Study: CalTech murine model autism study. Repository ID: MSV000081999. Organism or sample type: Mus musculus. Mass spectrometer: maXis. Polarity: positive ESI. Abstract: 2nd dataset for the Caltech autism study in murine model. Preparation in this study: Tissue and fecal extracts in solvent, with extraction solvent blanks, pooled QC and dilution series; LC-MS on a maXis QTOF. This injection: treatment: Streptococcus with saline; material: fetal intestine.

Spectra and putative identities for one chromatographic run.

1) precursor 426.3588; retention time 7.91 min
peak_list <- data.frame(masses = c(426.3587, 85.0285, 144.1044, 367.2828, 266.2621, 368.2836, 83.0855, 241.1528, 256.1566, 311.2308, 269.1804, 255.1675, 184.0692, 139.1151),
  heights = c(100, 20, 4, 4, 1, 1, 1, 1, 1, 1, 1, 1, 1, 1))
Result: Ion formula C25H48NO4+; adduct and structure open. Likely class: Fatty Acyls.
Annotated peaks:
- 83.0855 = C6H11+
- 85.0285 = C4H5O2+
- 426.3587 = C25H48NO4+ precursor

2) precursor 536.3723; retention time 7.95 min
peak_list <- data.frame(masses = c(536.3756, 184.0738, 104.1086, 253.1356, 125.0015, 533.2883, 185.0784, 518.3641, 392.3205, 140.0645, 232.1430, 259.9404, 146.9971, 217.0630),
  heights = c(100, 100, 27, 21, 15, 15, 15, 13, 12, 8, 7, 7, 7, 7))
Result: Fragments are those of a lysophosphatidylcholine. Mass fits LPC 19:1, C27H54NO7P, as [M+H]+. The chain is known only by its carbons and double bonds.
Annotated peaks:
- 184.0738 = C5H15NO4P+
- 217.0630 = C9H14O4P+
- 518.3641 = C27H53NO6P+ (H2O lost)
- 536.3756 = C27H55NO7P+ precursor

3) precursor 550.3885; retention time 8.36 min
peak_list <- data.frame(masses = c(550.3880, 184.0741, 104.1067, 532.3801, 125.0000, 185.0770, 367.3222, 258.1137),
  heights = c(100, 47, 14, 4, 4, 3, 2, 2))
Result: lysophosphatidylcholine; LPC 20:1; C28H56NO7P; [M+H]+. Double-bond position and branching are not determined.
Annotated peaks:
- 104.1067 = C5H14NO+
- 125.0000 = C2H6O4P+
- 184.0741 = C5H15NO4P+
- 367.3222 = C23H43O3+
- 532.3801 = C28H55NO6P+ (H2O lost)
- 550.3880 = C28H57NO7P+ precursor

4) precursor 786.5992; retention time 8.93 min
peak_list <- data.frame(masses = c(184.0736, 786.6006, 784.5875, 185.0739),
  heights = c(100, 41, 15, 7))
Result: Lipid: PC 36:2 (C44H84NO8P, [M+H]+).
Annotated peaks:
- 184.0736 = C5H15NO4P+
- 786.6006 = C44H85NO8P+ precursor

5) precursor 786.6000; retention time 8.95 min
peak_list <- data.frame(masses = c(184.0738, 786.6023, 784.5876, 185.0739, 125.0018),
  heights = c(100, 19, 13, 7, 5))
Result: PC 36:2, C44H84NO8P, [M+H]+; phosphatidylcholine by its class-specific fragments. Only the total of carbons and double bonds is known.
Annotated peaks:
- 184.0738 = C5H15NO4P+
- 786.6023 = C44H85NO8P+ precursor

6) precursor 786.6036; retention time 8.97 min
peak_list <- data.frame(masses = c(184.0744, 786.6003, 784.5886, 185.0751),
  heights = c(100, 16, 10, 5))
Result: [M+H]+ of PC 36:2, C44H84NO8P (rule-based lipid annotation). Sum composition; the individual chains are not resolved.
Annotated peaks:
- 184.0744 = C5H15NO4P+
- 786.6003 = C44H85NO8P+ precursor

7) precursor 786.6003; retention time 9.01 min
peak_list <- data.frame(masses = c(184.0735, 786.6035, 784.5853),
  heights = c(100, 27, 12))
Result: Lipid: PC 36:2 (C44H84NO8P, [M+H]+).
Annotated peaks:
- 184.0735 = C5H15NO4P+
- 786.6035 = C44H85NO8P+ precursor

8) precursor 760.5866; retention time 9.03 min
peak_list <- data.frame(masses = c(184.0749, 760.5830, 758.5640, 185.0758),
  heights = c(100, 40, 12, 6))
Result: Fragments are those of a phosphatidylcholine. Mass fits PC 34:1, C42H82NO8P, as [M+H]+.

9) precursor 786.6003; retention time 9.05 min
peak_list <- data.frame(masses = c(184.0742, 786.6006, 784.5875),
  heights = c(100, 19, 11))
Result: phosphatidylcholine; PC 36:2; C44H84NO8P; [M+H]+.
Annotated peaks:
- 184.0742 = C5H15NO4P+
- 786.6006 = C44H85NO8P+ precursor

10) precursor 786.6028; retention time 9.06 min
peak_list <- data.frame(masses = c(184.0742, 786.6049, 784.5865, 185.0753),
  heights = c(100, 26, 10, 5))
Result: phosphatidylcholine; PC 36:2; C44H84NO8P; [M+H]+. Sum composition; the individual chains are not resolved.
Annotated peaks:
- 184.0742 = C5H15NO4P+
- 786.6049 = C44H85NO8P+ precursor

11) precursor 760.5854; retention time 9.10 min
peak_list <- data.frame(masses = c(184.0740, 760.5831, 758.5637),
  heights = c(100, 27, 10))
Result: PC 34:1, C42H82NO8P, [M+H]+; phosphatidylcholine by its class-specific fragments. Only the total of carbons and double bonds is known.
Annotated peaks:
- 184.0740 = C5H15NO4P+
- 760.5831 = C42H83NO8P+ precursor

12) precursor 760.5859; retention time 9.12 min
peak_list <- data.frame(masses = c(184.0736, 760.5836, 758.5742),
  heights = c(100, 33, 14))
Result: [M+H]+ of PC 34:1, C42H82NO8P (rule-based lipid annotation).
Annotated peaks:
- 184.0736 = C5H15NO4P+
- 760.5836 = C42H83NO8P+ precursor

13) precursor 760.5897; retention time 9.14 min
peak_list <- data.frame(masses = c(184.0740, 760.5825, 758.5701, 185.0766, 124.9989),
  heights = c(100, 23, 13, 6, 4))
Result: PC 34:1, C42H82NO8P, [M+H]+; phosphatidylcholine by its class-specific fragments. Sum composition; the individual chains are not resolved.
Annotated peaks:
- 184.0740 = C5H15NO4P+
- 760.5825 = C42H83NO8P+ precursor

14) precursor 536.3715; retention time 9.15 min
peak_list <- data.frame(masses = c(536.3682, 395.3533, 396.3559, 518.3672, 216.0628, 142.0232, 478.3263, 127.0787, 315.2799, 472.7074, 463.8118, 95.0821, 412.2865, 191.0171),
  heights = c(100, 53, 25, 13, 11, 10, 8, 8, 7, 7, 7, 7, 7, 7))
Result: Lipid: LPE 22:1 (C27H54NO7P, [M+H]+). Double-bond position and branching are not determined.
Annotated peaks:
- 216.0628 = C5H15NO6P+
- 395.3533 = C25H47O3+
- 536.3682 = C27H55NO7P+ precursor

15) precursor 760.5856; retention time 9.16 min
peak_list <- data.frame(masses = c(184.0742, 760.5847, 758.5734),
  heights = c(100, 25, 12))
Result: Lipid: PC 34:1 (C42H82NO8P, [M+H]+). Sum composition; the individual chains are not resolved.
Annotated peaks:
- 184.0742 = C5H15NO4P+
- 760.5847 = C42H83NO8P+ precursor

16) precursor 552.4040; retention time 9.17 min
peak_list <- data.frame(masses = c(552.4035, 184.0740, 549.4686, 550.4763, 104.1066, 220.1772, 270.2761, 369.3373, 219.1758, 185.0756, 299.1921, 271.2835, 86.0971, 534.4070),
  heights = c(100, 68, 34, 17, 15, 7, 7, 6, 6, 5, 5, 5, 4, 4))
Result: Fragments are those of a lysophosphatidylcholine. Mass fits LPC 20:0, C28H58NO7P, as [M+H]+.
Annotated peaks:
- 86.0971 = C5H12N+
- 104.1066 = C5H14NO+
- 184.0740 = C5H15NO4P+
- 219.1758 = C15H23O+
- 369.3373 = C23H45O3+
- 552.4035 = C28H59NO7P+ precursor

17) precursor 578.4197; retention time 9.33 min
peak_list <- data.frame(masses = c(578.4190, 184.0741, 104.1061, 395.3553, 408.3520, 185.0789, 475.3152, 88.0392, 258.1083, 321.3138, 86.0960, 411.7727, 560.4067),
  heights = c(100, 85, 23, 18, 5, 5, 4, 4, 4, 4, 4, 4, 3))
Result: [M+H]+ of LPC 22:1, C30H60NO7P (rule-based lipid annotation).
Annotated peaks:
- 86.0960 = C5H12N+
- 88.0392 = C3H6NO2+
- 184.0741 = C5H15NO4P+
- 395.3553 = C28H45N+•
- 560.4067 = C30H59NO6P+ (H2O lost)
- 578.4190 = C30H61NO7P+ precursor

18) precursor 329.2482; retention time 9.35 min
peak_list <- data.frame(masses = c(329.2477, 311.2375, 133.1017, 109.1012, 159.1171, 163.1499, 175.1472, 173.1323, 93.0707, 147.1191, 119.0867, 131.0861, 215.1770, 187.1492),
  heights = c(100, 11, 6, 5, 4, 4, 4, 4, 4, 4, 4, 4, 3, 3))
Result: Ion formula C22H33O2+; adduct and structure open.
Annotated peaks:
- 93.0707 = C7H9+
- 109.1012 = C8H13+
- 119.0867 = C9H11+
- 131.0861 = C10H11+
- 133.1017 = C10H13+
- 159.1171 = C12H15+
- 173.1323 = C13H17+
- 187.1492 = C14H19+
- 311.2375 = C22H31O+ (H2O lost)
- 329.2477 = C22H33O2+ precursor

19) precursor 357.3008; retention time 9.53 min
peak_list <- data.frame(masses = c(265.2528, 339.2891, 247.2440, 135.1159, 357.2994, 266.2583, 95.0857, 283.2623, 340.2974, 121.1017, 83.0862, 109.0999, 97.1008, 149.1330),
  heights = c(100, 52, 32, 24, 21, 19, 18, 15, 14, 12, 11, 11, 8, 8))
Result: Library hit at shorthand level: MG 18:1 | C21H40O4 | [M+H]+. The chain is known only by its carbons and double bonds. Class: monoacylglycerol.
Annotated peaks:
- 83.0862 = C6H11+
- 95.0857 = C7H11+
- 97.1008 = C7H13+
- 121.1017 = C9H13+
- 149.1330 = C11H17+
- 265.2528 = C18H33O+ (C3H8O3 lost)
- 339.2891 = C21H39O3+ (H2O lost)
- 357.2994 = C21H41O4+ precursor

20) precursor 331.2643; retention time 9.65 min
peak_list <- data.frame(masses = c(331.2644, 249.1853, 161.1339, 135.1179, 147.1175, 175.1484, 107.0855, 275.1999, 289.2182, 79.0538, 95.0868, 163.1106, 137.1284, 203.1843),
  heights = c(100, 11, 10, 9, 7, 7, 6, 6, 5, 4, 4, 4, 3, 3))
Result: Ion formula C22H35O2+; adduct and structure open.
Annotated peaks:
- 79.0538 = C6H7+
- 107.0855 = C8H11+
- 135.1179 = C10H15+
- 147.1175 = C11H15+
- 161.1339 = C12H17+
- 175.1484 = C13H19+
- 249.1853 = C16H25O2+ (C6H10 lost)
- 275.1999 = C18H27O2+ (C4H8 lost)
- 289.2182 = C19H29O2+ (C3H6 lost)
- 331.2644 = C22H35O2+ precursor

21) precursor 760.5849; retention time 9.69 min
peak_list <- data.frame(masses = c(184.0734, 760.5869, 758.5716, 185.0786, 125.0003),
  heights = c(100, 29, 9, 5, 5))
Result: Lipid: PC 34:1 (C42H82NO8P, [M+H]+). Only the total of carbons and double bonds is known.
Annotated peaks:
- 125.0003 = C2H6O4P+
- 184.0734 = C5H15NO4P+
- 760.5869 = C42H83NO8P+ precursor

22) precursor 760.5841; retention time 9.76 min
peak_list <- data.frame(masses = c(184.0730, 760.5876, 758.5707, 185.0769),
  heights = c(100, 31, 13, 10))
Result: PC 34:1, C42H82NO8P, [M+H]+; phosphatidylcholine by its class-specific fragments.
Annotated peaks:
- 184.0730 = C5H15NO4P+
- 760.5876 = C42H83NO8P+ precursor

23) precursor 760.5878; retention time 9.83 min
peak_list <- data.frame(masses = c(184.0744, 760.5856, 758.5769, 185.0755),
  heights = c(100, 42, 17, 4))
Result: Fragments are those of a phosphatidylcholine. Mass fits PC 34:1, C42H82NO8P, as [M+H]+.
Annotated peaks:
- 184.0744 = C5H15NO4P+
- 760.5856 = C42H83NO8P+ precursor

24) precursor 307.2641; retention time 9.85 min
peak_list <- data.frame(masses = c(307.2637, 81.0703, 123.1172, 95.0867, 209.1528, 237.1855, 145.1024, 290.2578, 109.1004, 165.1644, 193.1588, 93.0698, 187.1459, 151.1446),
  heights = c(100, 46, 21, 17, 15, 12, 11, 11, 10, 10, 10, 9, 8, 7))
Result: Ion formula C20H35O2+; adduct and structure open.
Annotated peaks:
- 81.0703 = C6H9+
- 93.0698 = C7H9+
- 95.0867 = C7H11+
- 123.1172 = C9H15+
- 145.1024 = C11H13+
- 165.1644 = C12H21+
- 193.1588 = C13H21O+
- 237.1855 = C15H25O2+ (C5H10 lost)
- 307.2637 = C20H35O2+ precursor

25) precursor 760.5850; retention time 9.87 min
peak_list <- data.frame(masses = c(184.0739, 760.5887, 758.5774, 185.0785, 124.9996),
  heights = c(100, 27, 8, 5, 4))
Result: [M+H]+ of PC 34:1, C42H82NO8P (rule-based lipid annotation). Only the total of carbons and double bonds is known.
Annotated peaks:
- 124.9996 = C2H6O4P+
- 184.0739 = C5H15NO4P+
- 760.5887 = C42H83NO8P+ precursor

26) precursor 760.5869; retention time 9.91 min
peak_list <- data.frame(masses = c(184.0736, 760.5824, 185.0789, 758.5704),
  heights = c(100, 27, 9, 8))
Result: Level 3: PC 34:1 | C42H82NO8P | [M+H]+.
Annotated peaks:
- 184.0736 = C5H15NO4P+
- 760.5824 = C42H83NO8P+ precursor

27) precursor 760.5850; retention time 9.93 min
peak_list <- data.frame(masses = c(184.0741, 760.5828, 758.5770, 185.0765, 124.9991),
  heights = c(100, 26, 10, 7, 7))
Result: PC 34:1, C42H82NO8P, [M+H]+; phosphatidylcholine by its class-specific fragments. Sum composition; the individual chains are not resolved.
Annotated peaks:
- 184.0741 = C5H15NO4P+

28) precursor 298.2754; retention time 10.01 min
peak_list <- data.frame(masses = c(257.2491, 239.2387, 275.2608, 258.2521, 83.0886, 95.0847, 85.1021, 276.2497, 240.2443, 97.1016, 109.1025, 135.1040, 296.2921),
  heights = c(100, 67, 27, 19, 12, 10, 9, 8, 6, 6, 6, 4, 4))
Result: Ion formula C18H36NO2+; adduct and structure open.
Annotated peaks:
- 85.1021 = C6H13+
- 97.1016 = C7H13+
- 239.2387 = C16H31O+ (C2H5NO lost)
- 257.2491 = C16H33O2+ (C2H3N lost)

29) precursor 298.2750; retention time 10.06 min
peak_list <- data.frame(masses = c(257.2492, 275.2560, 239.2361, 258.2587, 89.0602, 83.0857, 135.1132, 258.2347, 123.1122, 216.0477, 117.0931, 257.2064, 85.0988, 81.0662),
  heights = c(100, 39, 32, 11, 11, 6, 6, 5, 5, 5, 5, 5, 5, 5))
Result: Ion formula C18H36NO2+; adduct and structure open.
Annotated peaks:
- 83.0857 = C6H11+
- 257.2492 = C16H33O2+ (C2H3N lost)

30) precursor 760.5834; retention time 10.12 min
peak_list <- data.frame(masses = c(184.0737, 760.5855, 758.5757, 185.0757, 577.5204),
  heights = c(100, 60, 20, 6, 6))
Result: PC 34:1, C42H82NO8P, [M+H]+; phosphatidylcholine by its class-specific fragments. Only the total of carbons and double bonds is known.
Annotated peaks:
- 184.0737 = C5H15NO4P+
- 577.5204 = C37H69O4+
- 760.5855 = C42H83NO8P+ precursor
